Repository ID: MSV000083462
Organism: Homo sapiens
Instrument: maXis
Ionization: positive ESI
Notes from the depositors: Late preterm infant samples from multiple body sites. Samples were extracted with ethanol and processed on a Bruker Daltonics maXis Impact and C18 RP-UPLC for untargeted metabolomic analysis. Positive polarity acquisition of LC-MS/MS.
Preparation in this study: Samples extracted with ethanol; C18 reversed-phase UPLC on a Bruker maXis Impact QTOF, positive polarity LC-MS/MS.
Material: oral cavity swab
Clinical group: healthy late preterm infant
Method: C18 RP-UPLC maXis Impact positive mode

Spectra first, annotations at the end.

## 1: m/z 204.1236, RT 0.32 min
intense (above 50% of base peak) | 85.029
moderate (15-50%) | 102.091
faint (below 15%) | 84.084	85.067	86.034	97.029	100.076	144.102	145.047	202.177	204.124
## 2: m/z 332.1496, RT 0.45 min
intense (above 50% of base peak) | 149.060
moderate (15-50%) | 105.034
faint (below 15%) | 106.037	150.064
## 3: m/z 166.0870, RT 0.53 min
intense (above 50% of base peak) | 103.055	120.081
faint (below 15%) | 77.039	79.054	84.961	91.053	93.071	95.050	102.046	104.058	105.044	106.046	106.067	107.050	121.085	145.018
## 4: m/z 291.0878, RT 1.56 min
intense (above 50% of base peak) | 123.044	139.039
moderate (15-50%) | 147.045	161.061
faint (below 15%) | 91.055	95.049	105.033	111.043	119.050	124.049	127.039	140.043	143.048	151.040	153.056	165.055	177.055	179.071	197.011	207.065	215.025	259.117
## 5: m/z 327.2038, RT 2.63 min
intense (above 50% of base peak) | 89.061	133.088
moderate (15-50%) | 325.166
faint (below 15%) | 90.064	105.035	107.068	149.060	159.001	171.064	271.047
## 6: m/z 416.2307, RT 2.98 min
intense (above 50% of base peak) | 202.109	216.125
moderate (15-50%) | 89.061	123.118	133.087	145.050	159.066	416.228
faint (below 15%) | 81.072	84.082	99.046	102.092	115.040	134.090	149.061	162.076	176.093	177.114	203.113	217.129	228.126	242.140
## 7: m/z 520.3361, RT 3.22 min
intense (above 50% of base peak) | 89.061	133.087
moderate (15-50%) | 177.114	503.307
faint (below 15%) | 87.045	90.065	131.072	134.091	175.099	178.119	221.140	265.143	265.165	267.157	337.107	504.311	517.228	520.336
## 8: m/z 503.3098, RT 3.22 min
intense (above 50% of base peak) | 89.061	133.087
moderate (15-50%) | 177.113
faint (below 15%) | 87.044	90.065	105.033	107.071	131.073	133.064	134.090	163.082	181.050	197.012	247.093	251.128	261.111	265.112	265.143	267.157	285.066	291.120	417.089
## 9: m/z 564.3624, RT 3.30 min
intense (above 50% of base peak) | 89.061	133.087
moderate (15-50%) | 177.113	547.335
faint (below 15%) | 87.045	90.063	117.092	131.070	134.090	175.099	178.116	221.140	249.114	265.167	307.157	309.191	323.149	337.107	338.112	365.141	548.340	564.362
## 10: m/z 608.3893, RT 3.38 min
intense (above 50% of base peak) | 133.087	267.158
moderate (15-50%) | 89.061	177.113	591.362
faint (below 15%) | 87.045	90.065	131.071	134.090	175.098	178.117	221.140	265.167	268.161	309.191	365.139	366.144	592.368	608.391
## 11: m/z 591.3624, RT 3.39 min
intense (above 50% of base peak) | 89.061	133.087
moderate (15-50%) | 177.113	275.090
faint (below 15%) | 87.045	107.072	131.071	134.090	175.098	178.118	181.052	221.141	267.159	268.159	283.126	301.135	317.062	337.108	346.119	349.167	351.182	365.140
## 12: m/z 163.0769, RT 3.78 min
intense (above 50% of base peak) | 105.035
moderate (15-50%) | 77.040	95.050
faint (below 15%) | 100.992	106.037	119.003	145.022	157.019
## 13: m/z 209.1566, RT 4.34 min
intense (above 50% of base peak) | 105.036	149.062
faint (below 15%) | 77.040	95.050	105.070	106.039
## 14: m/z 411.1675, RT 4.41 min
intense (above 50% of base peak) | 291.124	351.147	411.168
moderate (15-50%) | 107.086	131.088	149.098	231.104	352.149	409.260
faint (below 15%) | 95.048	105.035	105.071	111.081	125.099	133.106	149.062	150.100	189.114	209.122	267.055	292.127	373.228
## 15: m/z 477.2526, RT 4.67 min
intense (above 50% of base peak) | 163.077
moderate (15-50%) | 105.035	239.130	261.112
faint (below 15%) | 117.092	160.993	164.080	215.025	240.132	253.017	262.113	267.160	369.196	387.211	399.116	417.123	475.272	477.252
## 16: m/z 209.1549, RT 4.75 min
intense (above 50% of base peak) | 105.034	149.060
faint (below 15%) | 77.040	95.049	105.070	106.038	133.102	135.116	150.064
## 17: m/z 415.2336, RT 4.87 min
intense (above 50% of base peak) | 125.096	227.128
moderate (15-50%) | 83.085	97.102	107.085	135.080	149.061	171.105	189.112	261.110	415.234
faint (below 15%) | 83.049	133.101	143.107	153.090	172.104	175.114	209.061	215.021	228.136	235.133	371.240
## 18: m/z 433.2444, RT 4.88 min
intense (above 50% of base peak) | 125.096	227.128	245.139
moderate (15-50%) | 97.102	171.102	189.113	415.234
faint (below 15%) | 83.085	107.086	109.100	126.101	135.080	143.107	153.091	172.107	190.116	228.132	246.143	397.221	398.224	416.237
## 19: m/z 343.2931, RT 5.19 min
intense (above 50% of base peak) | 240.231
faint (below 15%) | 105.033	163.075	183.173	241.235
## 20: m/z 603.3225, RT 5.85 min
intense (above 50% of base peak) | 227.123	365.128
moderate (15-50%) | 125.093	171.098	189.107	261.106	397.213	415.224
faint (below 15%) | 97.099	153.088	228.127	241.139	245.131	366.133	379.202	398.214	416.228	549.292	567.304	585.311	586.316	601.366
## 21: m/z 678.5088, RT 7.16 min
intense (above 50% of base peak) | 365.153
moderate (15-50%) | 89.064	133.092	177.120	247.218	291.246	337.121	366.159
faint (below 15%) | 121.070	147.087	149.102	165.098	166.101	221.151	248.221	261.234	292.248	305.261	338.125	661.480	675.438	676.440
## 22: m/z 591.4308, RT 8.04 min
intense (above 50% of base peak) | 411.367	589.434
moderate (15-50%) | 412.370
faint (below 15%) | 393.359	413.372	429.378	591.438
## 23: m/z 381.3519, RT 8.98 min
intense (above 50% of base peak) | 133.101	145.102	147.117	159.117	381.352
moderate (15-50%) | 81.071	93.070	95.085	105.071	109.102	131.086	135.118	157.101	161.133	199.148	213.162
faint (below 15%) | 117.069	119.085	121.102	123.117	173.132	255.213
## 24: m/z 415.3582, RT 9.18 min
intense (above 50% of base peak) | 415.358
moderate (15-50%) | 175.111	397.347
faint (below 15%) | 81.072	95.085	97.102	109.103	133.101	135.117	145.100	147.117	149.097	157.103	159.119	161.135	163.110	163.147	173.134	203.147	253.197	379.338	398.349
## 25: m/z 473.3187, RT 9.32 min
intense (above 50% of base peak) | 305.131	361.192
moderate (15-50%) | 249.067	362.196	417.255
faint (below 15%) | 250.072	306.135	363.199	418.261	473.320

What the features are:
1 (204.1236): Composition C9H18NO4+; not identified further. (p = 1.00).
Peaks: m/z 85.029 C4H5O2+ | m/z 97.029 C5H5O2+ | m/z 102.091 C5H12NO+ | m/z 144.102 C7H14NO2+ (loss of C2H4O2) | m/z 204.124 C9H18NO4+ (precursor)
2 (332.1496): [M+NH4]+ of C18H18O5: Diethylene glycol dibenzoate, O=C(OCCOCCOC(=O)c1ccccc1)c1ccccc1. (p = 0.97).
Peaks: m/z 105.034 C7H5O+ benzoyl | m/z 149.060 C9H9O2+ (piece *CCOC(=O)c1ccccc1)
Chance of each structure for C18H18O5 [M+NH4]+: Diethylene glycol dibenzoate, O=C(OCCOCCOC(=O)c1ccccc1)c1ccccc1 97% | not listed 3%
3 (166.0870): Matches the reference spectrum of Phenylalanine. Formula C9H11NO2, ion [M+H]+, structure NC(Cc1ccccc1)C(=O)O.
Peaks: m/z 79.054 C6H7+ (piece *c1ccccc1) | m/z 93.071 C7H9+ (piece *Cc1ccccc1) | m/z 95.050 C6H7O+ (loss of C3H5NO) | m/z 103.055 C8H7+ (loss of CH5NO2) | m/z 120.081 C8H10N+ phenylalanine immonium
4 (291.0878): C15H14O6, seen as [M+H]+. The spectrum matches epicatechin, Oc1cc(O)cc2c1CC(O)C(c1ccc(O)c(O)c1)O2 (MSI level 2). The spectrum does not separate it from 3`,4,4`,5,7-Pentahydroxyflavan (Oc1cc(O)c2c(c1)OC(c1ccc(O)c(O)c1)CC2O).
Peaks: m/z 111.043 C6H7O2+ | m/z 119.050 C8H7O+ | m/z 123.044 C7H7O2+ | m/z 127.039 C6H7O3+ | m/z 139.039 C7H7O3+ | m/z 143.048 C10H7O+ | m/z 147.045 C9H7O2+ | m/z 151.040 C8H7O3+ | m/z 153.056 C8H9O3+ | m/z 161.061 C10H9O2+ | m/z 165.055 C9H9O3+ | m/z 177.055 C10H9O3+ | m/z 179.071 C10H11O3+ | m/z 207.065 C11H11O4+ (loss of C4H4O2)
5 (327.2038): [M+H]+ of C14H30O8: heptaethylene glycol, OCCOCCOCCOCCOCCOCCOCCO. (p = 0.96).
Peaks: m/z 89.061 C4H9O2+ (piece *CCOCCO) | m/z 105.035 C7H5O+ | m/z 133.088 C6H13O3+ (piece *CCOCCOCCO) | m/z 149.060 C9H9O2+ | m/z 171.064 C8H11O4+
Chance of each structure for C14H30O8 [M+H]+: heptaethylene glycol, OCCOCCOCCOCCOCCOCCOCCO 96% | not listed 4%
6 (416.2307): Likely formula C20H33NO8 ([M+H]+, ion C20H34NO8+).
Peaks: m/z 81.072 C6H9+ | m/z 89.061 C4H9O2+ | m/z 102.092 C5H12NO+ | m/z 115.040 C5H7O3+ | m/z 123.118 C9H15+ | m/z 133.087 C6H13O3+ | m/z 145.050 C6H9O4+ | m/z 159.066 C7H11O4+ | m/z 177.114 C8H17O4+ | m/z 202.109 C9H16NO4+ | m/z 216.125 C10H18NO4+ | m/z 228.126 C11H18NO4+ | m/z 242.140 C12H20NO4+ | m/z 416.228 C20H34NO8+ (precursor)
7 (520.3361): Neutral formula C22H46O12 ([M+NH4]+); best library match undecaethylene glycol, SMILES OCCOCCOCCOCCOCCOCCOCCOCCOCCOCCOCCO.
Peaks: m/z 87.045 C4H7O2+ | m/z 89.061 C4H9O2+ (piece *CCOCCO) | m/z 131.072 C6H11O3+ | m/z 133.087 C6H13O3+ (piece *CCOCCOCCO) | m/z 175.099 C8H15O4+ | m/z 177.114 C8H17O4+ (piece *CCOCCOCCOCCO) | m/z 221.140 C10H21O5+ (piece *CCOCCOCCOCCOCCO) | m/z 503.307 C22H47O12+ (loss of NH3) | m/z 520.336 C22H50NO12+ (precursor)
8 (503.3098): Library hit: undecaethylene glycol; C22H46O12; [M+H]+; OCCOCCOCCOCCOCCOCCOCCOCCOCCOCCOCCO. Possibly an in-source product of 7.
Peaks: m/z 87.044 C4H7O2+ | m/z 89.061 C4H9O2+ (piece *CCOCCO) | m/z 107.071 C4H11O3+ (piece *OCCOCCO) | m/z 133.087 C6H13O3+ (piece *CCOCCOCCO) | m/z 177.113 C8H17O4+ (piece *CCOCCOCCOCCO)
9 (564.3624): [M+NH4]+ of C24H50O13: dodecaethylene glycol, OCCOCCOCCOCCOCCOCCOCCOCCOCCOCCOCCOCCO.
Peaks: m/z 87.045 C4H7O2+ | m/z 89.061 C4H9O2+ (piece *CCOCCO) | m/z 131.070 C6H11O3+ | m/z 133.087 C6H13O3+ (piece *CCOCCOCCO) | m/z 177.113 C8H17O4+ (piece *CCOCCOCCOCCO) | m/z 221.140 C10H21O5+ (piece *CCOCCOCCOCCOCCO) | m/z 547.335 C24H51O13+ (loss of NH3) | m/z 564.362 C24H54NO13+ (precursor)
Chance of each structure for C24H50O13 [M+NH4]+: dodecaethylene glycol, OCCOCCOCCOCCOCCOCCOCCOCCOCCOCCOCCOCCO 96% | not listed 4%
10 (608.3893): Level 3: C26H54O14 | [M+NH4]+ | HO-PEG13-OH or isomer | OCCOCCOCCOCCOCCOCCOCCOCCOCCOCCOCCOCCOCCO.
Peaks: m/z 87.045 C4H7O2+ | m/z 89.061 C4H9O2+ | m/z 133.087 C6H13O3+ | m/z 177.113 C8H17O4+ | m/z 221.140 C10H21O5+ | m/z 265.167 C12H25O6+ | m/z 309.191 C14H29O7+ | m/z 608.391 C26H58NO14+ (precursor)
11 (591.3624): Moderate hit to HO-PEG13-OH, O(CCOCCOCCOCCOCCO)CCOCCOCCOCCOCCOCCOCCOCCO; C26H54O14 as [M+H]+. The formula is firmer than the structure. May be an in-source fragment of 10.
Peaks: m/z 87.045 C4H7O2+ | m/z 89.061 C4H9O2+ | m/z 131.071 C6H11O3+ | m/z 133.087 C6H13O3+ | m/z 175.098 C8H15O4+ | m/z 177.113 C8H17O4+ | m/z 221.141 C10H21O5+
12 (163.0769): Composition C10H11O2+; not identified further. (p = 0.91).
Peaks: m/z 77.040 C6H5+ (loss of C4H6O2) | m/z 95.050 C6H7O+ (loss of C4H4O) | m/z 105.035 C7H5O+ (loss of C3H6O)
Chance of each structure: Benzoylacetone, CC(=O)CC(=O)c1ccccc1 as [M+H]+ 30% | 2-hydroxypropyl benzoate, CC(O)COC(=O)c1ccccc1 as [M+H-H2O]+ 5% | Allyl benzoate, C=CCOC(=O)c1ccccc1 as [M+H]+ 3% | not listed 62%
13 (209.1566): Composition C13H21O2+; not identified further. (p = 0.99).
Peaks: m/z 77.040 C6H5+ | m/z 95.050 C6H7O+ | m/z 105.036 C7H5O+
14 (411.1675): Likely formula C18H28O9 ([M+Na]+, ion C18H28NaO9+). (p = 0.92).
Peaks: m/z 105.035 C7H5O+ | m/z 105.071 C8H9+ | m/z 107.086 C8H11+ | m/z 111.081 C7H11O+ | m/z 131.088 C10H11+ | m/z 149.062 C9H9O2+ | m/z 149.098 C10H13O+ | m/z 189.114 C9H17O4+ | m/z 411.168 C18H28NaO9+ (precursor)
15 (477.2526): Composition C26H37O8+; not identified further.
Peaks: m/z 105.035 C7H5O+ | m/z 117.092 C6H13O2+ | m/z 163.077 C10H11O2+ | m/z 239.130 C13H19O4+ | m/z 261.112 C15H17O4+ | m/z 267.160 C15H23O4+ | m/z 477.252 C26H37O8+ (precursor)
Chance of each structure for C13H18O4 [2M+H]+: 1-(2-hydroxypropoxy)propan-2-yl benzoate, CC(O)COCC(C)OC(=O)c1ccccc1 30% | 3-(3-hydroxypropoxy)propyl benzoate, O=C(OCCCOCCCO)c1ccccc1 12% | 1-(1-hydroxypropan-2-yloxy)propan-2-yl benzoate, CC(CO)OCC(C)OC(=O)c1ccccc1 8% | 2-(2-hydroxypropoxy)propyl benzoate, CC(O)COC(C)COC(=O)c1ccccc1 7% | not listed 43%
16 (209.1549): Composition C13H21O2+; not identified further.
Peaks: m/z 77.040 C6H5+ | m/z 95.049 C6H7O+ | m/z 105.034 C7H5O+
17 (415.2336): Composition C21H35O8+; not identified further.
Peaks: m/z 83.049 C5H7O+ | m/z 83.085 C6H11+ | m/z 97.102 C7H13+ | m/z 107.085 C8H11+ | m/z 125.096 C8H13O+ | m/z 133.101 C10H13+ | m/z 135.080 C9H11O+ | m/z 143.107 C8H15O2+ | m/z 149.061 C9H9O2+ | m/z 153.090 C9H13O2+ | m/z 175.114 C12H15O+ | m/z 189.112 C9H17O4+ | m/z 209.061 C14H9O2+ | m/z 215.021 C8H7O7+ | m/z 227.128 C12H19O4+ | m/z 235.133 C14H19O3+
18 (433.2444): Best ion formula, uncertain: C21H37O9+.
Peaks: m/z 83.085 C6H11+ | m/z 97.102 C7H13+ | m/z 107.086 C8H11+ | m/z 125.096 C8H13O+ | m/z 135.080 C9H11O+ | m/z 153.091 C9H13O2+ | m/z 171.102 C9H15O3+ | m/z 189.113 C9H17O4+ | m/z 227.128 C12H19O4+ | m/z 245.139 C12H21O5+ | m/z 397.221 C21H33O7+ (loss of 2 H2O) | m/z 415.234 C21H35O8+ (loss of H2O)
19 (343.2931): Composition C19H39N2O3+; not identified further. (p = 1.00).
Peaks: m/z 105.033 C7H5O+ | m/z 163.075 C10H11O2+ | m/z 183.173 C12H23O+ | m/z 240.231 C15H30NO+
20 (603.3225): C32H40FN8O3+ fits the precursor and fragments; [M+H]+ of C32H39FN8O3. Structure not assigned.
Peaks: m/z 189.107 C13H14F+ | m/z 227.123 C16H16F+ | m/z 549.292 C32H34FN8+ (loss of 3 H2O) | m/z 567.304 C32H36FN8O+ (loss of 2 H2O) | m/z 585.311 C32H38FN8O2+ (loss of H2O)
21 (678.5088): No annotation.
22 (591.4308): Likely formula C35H58O7 ([M+H]+, ion C35H59O7+). (p = 0.94).
Peaks: m/z 411.367 C29H47O+ | m/z 429.378 C29H49O2+
Chance of each structure for C35H58O7 [M+H]+: CCC(CCC(C)C1CCC2C3C(=O)C=C4CC(OC5OC(CO)C(O)C(O)C5O)CCC4(C)C3CCC12C)C(C)C 47% | not listed 53%
23 (381.3519): Composition C28H45+; not identified further. (p = 0.97).
Peaks: m/z 81.071 C6H9+ | m/z 93.070 C7H9+ | m/z 95.085 C7H11+ | m/z 105.071 C8H9+ | m/z 109.102 C8H13+ | m/z 117.069 C9H9+ | m/z 119.085 C9H11+ | m/z 121.102 C9H13+ | m/z 123.117 C9H15+ | m/z 131.086 C10H11+ | m/z 133.101 C10H13+ | m/z 135.118 C10H15+ | m/z 145.102 C11H13+ | m/z 147.117 C11H15+ | m/z 157.101 C12H13+ | m/z 159.117 C12H15+ | m/z 161.133 C12H17+ | m/z 173.132 C13H17+ | m/z 199.148 C15H19+ | m/z 255.213 C19H27+ | m/z 381.352 C28H45+ (precursor)
24 (415.3582): Composition C28H47O2+; not identified further.
Peaks: m/z 81.072 C6H9+ | m/z 95.085 C7H11+ | m/z 97.102 C7H13+ | m/z 109.103 C8H13+ | m/z 133.101 C10H13+ | m/z 135.117 C10H15+ | m/z 147.117 C11H15+ | m/z 149.097 C10H13O+ | m/z 157.103 C12H13+ | m/z 159.119 C12H15+ | m/z 163.147 C12H19+ | m/z 173.134 C13H17+ | m/z 175.111 C12H15O+ | m/z 379.338 C28H43+ (loss of 2 H2O) | m/z 397.347 C28H45O+ (loss of H2O) | m/z 415.358 C28H47O2+ (precursor)
Chance of each structure for C28H46O2 [M+H]+: CC(C)C(C)CC(O)C(C)C1CCC2C3=CC=C4CC(O)CCC4(C)C3CCC21C 4% | CC(C)CCCC(C)C1CCC2C3C(O)C=C4CC(=O)CC(C)C4(C)C3CCC12C 3% | 24-methylenecholest-4-ene-3beta,6beta-diol, C=C(CCC(C)C1CCC2C3CC(O)C4=CC(O)CCC4(C)C3CCC12C)C(C)C 3% | not listed 90%
25 (473.3187): Likely formula C29H45O3P ([M+H]+, ion C29H46O3P+).
Peaks: m/z 249.067 C13H14O3P+ | m/z 305.131 C17H22O3P+ | m/z 361.192 C21H30O3P+ | m/z 417.255 C25H38O3P+ (loss of C4H8) | m/z 473.320 C29H46O3P+ (precursor)
Chance of each structure for C29H45O3P [M+H]+: CC(C)(C)c1ccc(OP(C)(=O)Oc2ccc(C(C)(C)C)cc2C(C)(C)C)c(C(C)(C)C)c1 25% | bis(2,4-ditert-butylphenyl) methyl phosphite, COP(Oc1ccc(C(C)(C)C)cc1C(C)(C)C)Oc1ccc(C(C)(C)C)cc1C(C)(C)C 14% | Cc1cc(C(C)(C)C)c(OP(O)Oc2ccc(C(C)(C)C)cc2C(C)(C)C)c(C(C)(C)C)c1 11% | not listed 50%
